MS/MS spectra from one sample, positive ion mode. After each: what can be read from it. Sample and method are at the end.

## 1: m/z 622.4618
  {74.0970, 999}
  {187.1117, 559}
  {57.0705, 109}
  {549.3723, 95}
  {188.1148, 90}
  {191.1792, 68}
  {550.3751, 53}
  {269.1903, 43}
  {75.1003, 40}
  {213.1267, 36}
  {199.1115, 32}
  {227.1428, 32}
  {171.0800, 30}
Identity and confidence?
No confident match or formula. Retention 652 s.

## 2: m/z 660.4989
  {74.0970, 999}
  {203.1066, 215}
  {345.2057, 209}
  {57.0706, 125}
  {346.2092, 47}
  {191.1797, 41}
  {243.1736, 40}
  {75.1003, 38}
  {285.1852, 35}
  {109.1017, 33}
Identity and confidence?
No annotation. Retention 650 s.

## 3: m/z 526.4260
  {74.0970, 999} [C4H12N+]
  {89.0602, 116}
  {57.0706, 102} [C4H9+]
  {133.0859, 58}
  {75.1003, 47}
Identity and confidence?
The ion is C34H56NO3+. Retention 650 s.

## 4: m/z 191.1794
  {191.1794, 999} [C14H23+ (precursor)]
  {135.1168, 813} [C10H15+ (loss of C4H8)]
  {95.0859, 558} [C7H11+ (loss of C7H12)]
  {121.1013, 531}
  {109.1014, 510} [C8H13+ (loss of C6H10)]
  {149.1326, 360} [C11H17+ (loss of C3H6)]
  {107.0859, 320} [C8H11+ (loss of C6H12)]
  {69.0704, 228} [C5H9+ (loss of C9H14)]
  {93.0702, 221} [C7H9+ (loss of C7H14)]
  {83.0859, 144} [C6H11+ (loss of C8H12)]
  {81.0703, 116} [C6H9+ (loss of C8H14)]
  {136.1202, 93}
  {55.0549, 84} [C4H7+ (loss of C10H16)]
  {123.1168, 75} [C9H15+ (loss of C5H8)]
  {97.1018, 57} [C7H13+ (loss of C7H10)]
  {147.1164, 57} [C11H15+ (loss of C3H8)]
  {67.0547, 52} [C5H7+ (loss of C9H16)]
  {122.0957, 48}
  {150.1356, 47}
  {57.0707, 47} [C4H9+ (loss of C10H14)]
  {96.0895, 45}
  {73.0293, 41}
  {79.0551, 40} [C6H7+ (loss of C8H16)]
  {122.1047, 37}
  {83.0809, 29}
  {53.9210, 28}
  {63.9546, 27}
What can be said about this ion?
The ion is C14H23+. Possibly formed in the source. Retention 651 s.

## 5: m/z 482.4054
  {89.0601, 999}
  {133.0860, 370}
  {74.0970, 269}
  {283.1746, 115} [C12H27O7+ (loss of C13H29N)]
  {177.1120, 80}
  {57.0704, 67} [C4H9+]
  {437.3574, 54}
  {90.0633, 41}
  {95.0857, 39}
  {467.3840, 33}
  {134.0894, 31}
Annotation?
The ion is C25H56NO7+. Class: Organooxygen compounds. Retention 654 s.

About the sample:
Source given for the study: environmental samples
Instrument: Q Exactive HF
Preparation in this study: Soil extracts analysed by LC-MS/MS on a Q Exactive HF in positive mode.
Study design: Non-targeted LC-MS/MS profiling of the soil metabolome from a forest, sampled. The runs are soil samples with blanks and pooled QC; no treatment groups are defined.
Method: positive mode LC-MS/MS, Q Exactive HF
Material: forest soil
Setting: forest
Study: Tuebingen Forest Soil Meta-Metabolome
Tags: Soil, Meta-Metabolome
Repository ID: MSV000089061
